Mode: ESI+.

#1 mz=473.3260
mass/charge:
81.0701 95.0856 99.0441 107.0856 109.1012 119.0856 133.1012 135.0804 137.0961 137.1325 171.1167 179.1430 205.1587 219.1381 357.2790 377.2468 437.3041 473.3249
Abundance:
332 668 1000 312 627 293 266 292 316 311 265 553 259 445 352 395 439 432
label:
[C6H9+] [C7H11+] [C5H7O2+] [C8H11+] [C8H13+] [C9H11+] - [C9H11O+] [C9H13O+] [C10H17+] [C13H15+] [C12H19O+] [C14H21O+] [C14H19O2+] [C24H37O2+] [C26H33O2+] [C29H41O3+] [precursor]
Identity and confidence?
The ion is C29H45O5+. Retention time: 353 s.

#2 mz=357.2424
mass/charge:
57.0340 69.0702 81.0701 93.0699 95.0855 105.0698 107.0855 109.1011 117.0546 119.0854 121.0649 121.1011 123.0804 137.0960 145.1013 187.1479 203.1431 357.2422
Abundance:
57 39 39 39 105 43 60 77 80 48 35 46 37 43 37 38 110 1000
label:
[C3H5O+] [C5H9+] [C6H9+] [C7H9+] [C7H11+] [C8H9+] [C8H11+] [C8H13+] [C5H9O3+] [C9H11+] [C8H9O+] - [C8H11O+] [C9H13O+] - [C14H19+] [C14H19O+] [precursor]
Which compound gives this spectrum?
The ion is C23H33O3+. Retention time: 354 s.

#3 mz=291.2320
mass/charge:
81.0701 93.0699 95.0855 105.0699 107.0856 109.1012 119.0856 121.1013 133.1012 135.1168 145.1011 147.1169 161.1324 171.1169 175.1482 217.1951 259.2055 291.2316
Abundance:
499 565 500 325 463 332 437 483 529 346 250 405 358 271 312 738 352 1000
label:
[C6H9+] [C7H9+] [C7H11+] [C8H9+] [C8H11+] [C8H13+] [C9H11+] - - - - - - - [C13H19+] [C16H25+] [C18H27O+] [precursor]
What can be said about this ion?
The ion is C19H31O2+. Retention time: 355 s.

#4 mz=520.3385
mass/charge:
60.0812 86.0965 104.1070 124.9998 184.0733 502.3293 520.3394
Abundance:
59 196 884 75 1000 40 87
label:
[C3H10N+] [C5H12N+] [C5H14NO+] [C2H6O4P+] [C5H15NO4P+] - [precursor]
Best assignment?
Fragments are those of a lysophosphatidylcholine. Mass fits LPC 18:2, C26H50NO7P, as [M+H]+. Retention time: 363 s.

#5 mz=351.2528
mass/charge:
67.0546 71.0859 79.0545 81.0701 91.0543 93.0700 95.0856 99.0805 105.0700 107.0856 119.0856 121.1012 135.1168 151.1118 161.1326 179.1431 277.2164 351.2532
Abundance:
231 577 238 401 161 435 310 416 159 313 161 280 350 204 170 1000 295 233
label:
[C5H7+] [C5H11+] [C6H7+] [C6H9+] [C7H7+] [C7H9+] [C7H11+] [C6H11O+] [C8H9+] [C8H11+] [C9H11+] - - [C10H15O+] - [C12H19O+] [C18H29O2+] [precursor]
What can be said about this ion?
The ion is C21H35O4+. Retention time: 364 s.

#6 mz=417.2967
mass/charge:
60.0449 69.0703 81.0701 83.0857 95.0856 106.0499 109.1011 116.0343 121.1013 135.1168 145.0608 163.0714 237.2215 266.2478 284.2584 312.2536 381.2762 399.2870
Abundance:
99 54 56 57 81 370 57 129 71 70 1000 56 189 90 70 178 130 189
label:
[C2H6NO+] [C5H9+] [C6H9+] [C6H11+] [C7H11+] [C3H8NO3+] [C8H13+] [C4H6NO3+] - - [C5H9N2O3+] [C5H11N2O4+] [C16H29O+] [C17H32NO+] [C17H34NO2+] [C18H34NO3+] [C21H37N2O4+] -
Which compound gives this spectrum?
Likely formula C21H40N2O6 ([M+H]+, ion C21H41N2O6+). Class: Carboxylic acids and derivatives. Retention time: 364 s.
Ranked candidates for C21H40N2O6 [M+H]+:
CCCCCCCCCCCCCC(O)CC(=O)NCC(=O)NC(CO)C(=O)O (in silico) 0.15
CC(C)CCCCCCCCCCC(O)CC(=O)NCC(=O)NC(CO)C(=O)O (in silico) 0.06
not listed 0.79

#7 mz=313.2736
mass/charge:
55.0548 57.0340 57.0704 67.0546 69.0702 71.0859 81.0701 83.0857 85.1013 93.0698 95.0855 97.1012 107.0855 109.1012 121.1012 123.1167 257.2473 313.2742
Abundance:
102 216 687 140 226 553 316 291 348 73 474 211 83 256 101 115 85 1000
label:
[C4H7+] [C3H5O+] [C4H9+] [C5H7+] [C5H9+] [C5H11+] [C6H9+] [C6H11+] [C6H13+] [C7H9+] [C7H11+] [C7H13+] [C8H11+] [C8H13+] - - [C16H33O2+] [precursor]
Which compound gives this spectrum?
The ion is C19H37O3+. Class: Glycerolipids. Retention time: 365 s.

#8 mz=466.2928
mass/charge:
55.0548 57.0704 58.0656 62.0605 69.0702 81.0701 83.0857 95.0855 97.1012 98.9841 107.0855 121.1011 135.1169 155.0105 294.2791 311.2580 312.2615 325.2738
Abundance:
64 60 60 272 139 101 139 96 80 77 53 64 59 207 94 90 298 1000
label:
[C4H7+] [C4H9+] [C3H8N+] [C2H8NO+] [C5H9+] [C6H9+] [C6H11+] [C7H11+] [C7H13+] [H4O4P+] [C8H11+] - - [C3H8O5P+] [C19H36NO+] [C19H35O3+] - [C20H37O3+]
Which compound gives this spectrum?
[M+H]+ of LPE 17:1, C22H44NO7P (rule-based lipid annotation). Retention time: 367 s.

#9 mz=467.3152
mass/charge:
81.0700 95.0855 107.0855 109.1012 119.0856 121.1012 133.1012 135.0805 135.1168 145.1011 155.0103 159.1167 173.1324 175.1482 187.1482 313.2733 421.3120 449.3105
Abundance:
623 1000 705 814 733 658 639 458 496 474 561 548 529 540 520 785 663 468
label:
[C6H9+] [C7H11+] [C8H11+] [C8H13+] [C9H11+] - - [C9H11O+] - - - - - [C13H19+] [C14H19+] - - -
Best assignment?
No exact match. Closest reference: enoxolone, CC1(C(=O)O)CCC2(C)CCC3(C)C(=CC(=O)C4C5(C)CCC(O)C(C)(C)C5CCC43C)C2C1 ([M+H-H2O]+ 453.3363), shifted by +13.9793 (+O -H2). (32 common, 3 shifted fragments) Ion formula C30H43O4+. Reads as CH2 oxidized to a carbonyl. Treat the relationship as a lead only. Retention time: 369 s.

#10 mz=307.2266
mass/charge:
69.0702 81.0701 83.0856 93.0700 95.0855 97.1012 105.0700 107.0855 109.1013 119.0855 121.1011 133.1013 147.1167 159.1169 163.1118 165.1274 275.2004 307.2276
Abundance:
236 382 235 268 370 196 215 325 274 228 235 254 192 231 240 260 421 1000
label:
[C5H9+] [C6H9+] [C6H11+] [C7H9+] [C7H11+] [C7H13+] [C8H9+] [C8H11+] [C8H13+] [C9H11+] - - - - [C11H15O+] [C11H17O+] [C18H27O2+] [precursor]
Annotation?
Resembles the [M+H-H2O]+ spectrum of FA 18:3;O2 (m/z 293.2111); the precursor differs by +CH2. (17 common, 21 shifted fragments) Ion formula C19H31O3+. Suggests one more CH2 (methylated form or homolog). Treat the relationship as a lead only. Retention time: 370 s.

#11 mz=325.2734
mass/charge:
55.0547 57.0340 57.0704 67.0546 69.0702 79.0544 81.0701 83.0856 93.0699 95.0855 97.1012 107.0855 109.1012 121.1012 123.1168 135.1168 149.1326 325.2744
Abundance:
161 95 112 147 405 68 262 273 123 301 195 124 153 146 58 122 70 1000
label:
[C4H7+] [C3H5O+] [C4H9+] [C5H7+] [C5H9+] [C6H7+] [C6H9+] [C6H11+] [C7H9+] [C7H11+] [C7H13+] [C8H11+] [C8H13+] - - - [C11H17+] [precursor]
Identity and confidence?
The ion is C20H37O3+. Class: Glycerolipids. Possibly formed in the source. May be an in-source fragment of scan 8. Retention time: 370 s.

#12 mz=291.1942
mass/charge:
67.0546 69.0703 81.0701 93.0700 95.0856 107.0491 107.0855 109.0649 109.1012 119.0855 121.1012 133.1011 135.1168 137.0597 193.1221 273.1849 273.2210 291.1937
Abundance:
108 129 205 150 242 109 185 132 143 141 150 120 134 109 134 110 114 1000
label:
[C5H7+] [C5H9+] [C6H9+] [C7H9+] [C7H11+] [C7H7O+] [C8H11+] [C7H9O+] [C8H13+] [C9H11+] - - - [C8H9O2+] [C12H17O2+] [C18H25O2+] - [precursor]
What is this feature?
Level 3: related to FA 18:4, with +O -H2 (+13.9793 Da). (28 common, 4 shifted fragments) Formula C18H26O3, [M+H]+. The formula is firmer than the structure. Retention time: 371 s.

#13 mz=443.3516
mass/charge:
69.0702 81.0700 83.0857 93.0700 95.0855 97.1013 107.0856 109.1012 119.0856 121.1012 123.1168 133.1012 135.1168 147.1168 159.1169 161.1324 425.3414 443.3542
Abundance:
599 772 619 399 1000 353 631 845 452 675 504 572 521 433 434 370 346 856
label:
[C5H9+] [C6H9+] [C6H11+] [C7H9+] [C7H11+] [C7H13+] [C8H11+] [C8H13+] [C9H11+] - - - - - - - - [precursor]
Which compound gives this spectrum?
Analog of Ergosterol peroxide (CC(C)C(C)C=CC(C)C1CCC2C1(C)CCC1C23C=CC2(CC(O)CCC12C)OO3); mass difference +14.0157, +CH2. 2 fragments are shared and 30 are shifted. So [M+H]+ of C29H46O3. Most simply one more CH2 (methylated form or homolog), position undetermined. The formula is firmer than the structure. Retention time: 374 s.

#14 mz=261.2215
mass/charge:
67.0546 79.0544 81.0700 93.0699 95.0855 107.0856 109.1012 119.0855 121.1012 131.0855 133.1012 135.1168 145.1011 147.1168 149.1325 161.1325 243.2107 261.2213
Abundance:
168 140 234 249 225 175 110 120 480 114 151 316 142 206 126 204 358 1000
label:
[C5H7+] [C6H7+] [C6H9+] [C7H9+] [C7H11+] [C8H11+] [C8H13+] [C9H11+] - [C10H11+] - - - - [C11H17+] - [C18H27+] [precursor]
Identity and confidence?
The ion is C18H29O+. Retention time: 375 s.

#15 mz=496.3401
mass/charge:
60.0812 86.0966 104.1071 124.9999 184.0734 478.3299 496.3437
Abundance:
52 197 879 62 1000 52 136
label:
[C3H10N+] [C5H12N+] [C5H14NO+] [C2H6O4P+] [C5H15NO4P+] [C24H49NO6P+] [precursor]
Which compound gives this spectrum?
Level 3: LPC 16:0 | C24H50NO7P | [M+H]+. Retention time: 377 s.

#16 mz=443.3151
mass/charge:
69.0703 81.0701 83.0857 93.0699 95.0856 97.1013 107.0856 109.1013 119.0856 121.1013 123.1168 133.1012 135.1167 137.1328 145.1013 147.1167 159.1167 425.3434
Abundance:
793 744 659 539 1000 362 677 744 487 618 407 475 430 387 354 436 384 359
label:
[C5H9+] [C6H9+] [C6H11+] [C7H9+] [C7H11+] [C7H13+] [C8H11+] [C8H13+] [C9H11+] - - - - [C10H17+] - - - -
Which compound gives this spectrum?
The ion is C28H43O4+. Retention time: 378 s.

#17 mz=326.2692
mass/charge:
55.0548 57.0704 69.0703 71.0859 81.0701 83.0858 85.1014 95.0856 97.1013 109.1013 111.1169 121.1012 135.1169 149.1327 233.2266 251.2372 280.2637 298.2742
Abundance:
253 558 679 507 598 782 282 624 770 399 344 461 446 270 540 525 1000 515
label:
[C4H7+] [C4H9+] [C5H9+] [C5H11+] [C6H9+] [C6H11+] [C6H13+] [C7H11+] [C7H13+] [C8H13+] [C8H15+] - - [C11H17+] [C17H29+] [C17H31O+] [C18H34NO+] [C18H36NO2+]
Annotation?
The ion is C19H36NO3+. Class: Carboxylic acids and derivatives. Retention time: 379 s.

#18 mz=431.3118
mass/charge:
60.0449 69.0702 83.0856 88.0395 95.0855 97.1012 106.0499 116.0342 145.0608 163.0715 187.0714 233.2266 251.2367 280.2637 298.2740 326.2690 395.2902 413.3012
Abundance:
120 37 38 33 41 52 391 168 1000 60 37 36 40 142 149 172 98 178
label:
[C2H6NO+] - - - [C7H11+] [C7H13+] [C3H8NO3+] [C4H6NO3+] [C5H9N2O3+] [C5H11N2O4+] - - [C17H31O+] [C18H34NO+] [C18H36NO2+] [C19H36NO3+] [C22H39N2O4+] [C22H41N2O5+]
What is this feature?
Likely formula C22H42N2O6 ([M+H]+, ion C22H43N2O6+). Class: Carboxylic acids and derivatives. Retention time: 380 s.
Ranked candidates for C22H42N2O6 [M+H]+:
N-3-hydroxy-13-methyl-hexadecanoyl glycyl-serine, CC(C)CCCCCCCCCCCC(O)CC(=O)NCC(=O)NC(CO)C(=O)O 0.30
CCCCCCCCCCCCCCC(O)CC(=O)NCC(=O)NC(CO)C(=O)O (in silico) 0.03
CCCC(C)CCCCCCCCCC(O)CC(=O)NCC(=O)NC(CO)C(=O)O 0.03
not listed 0.64

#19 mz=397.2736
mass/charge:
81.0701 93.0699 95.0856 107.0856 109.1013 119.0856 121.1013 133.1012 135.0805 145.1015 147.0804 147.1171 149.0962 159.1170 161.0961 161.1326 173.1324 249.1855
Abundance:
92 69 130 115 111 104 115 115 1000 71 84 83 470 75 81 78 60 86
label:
[C6H9+] [C7H9+] [C7H11+] [C8H11+] [C8H13+] [C9H11+] - - [C9H11O+] - [C10H11O+] - [C10H13O+] - [C11H13O+] - - [C16H25O2+]
Best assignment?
The ion is C26H37O3+. Retention time: 380 s.

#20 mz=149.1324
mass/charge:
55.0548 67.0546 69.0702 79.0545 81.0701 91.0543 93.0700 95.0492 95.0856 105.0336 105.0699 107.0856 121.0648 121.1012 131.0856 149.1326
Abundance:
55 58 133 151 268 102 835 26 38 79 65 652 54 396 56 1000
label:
[C4H7+] [C5H7+] [C5H9+] [C6H7+] [C6H9+] [C7H7+] [C7H9+] - [C7H11+] - [C8H9+] [C8H11+] - - - [precursor]
Best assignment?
The ion is C11H17+. Retention time: 383 s.

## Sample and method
Source given for the study: environmental samples
Instrument: Q Exactive
Method: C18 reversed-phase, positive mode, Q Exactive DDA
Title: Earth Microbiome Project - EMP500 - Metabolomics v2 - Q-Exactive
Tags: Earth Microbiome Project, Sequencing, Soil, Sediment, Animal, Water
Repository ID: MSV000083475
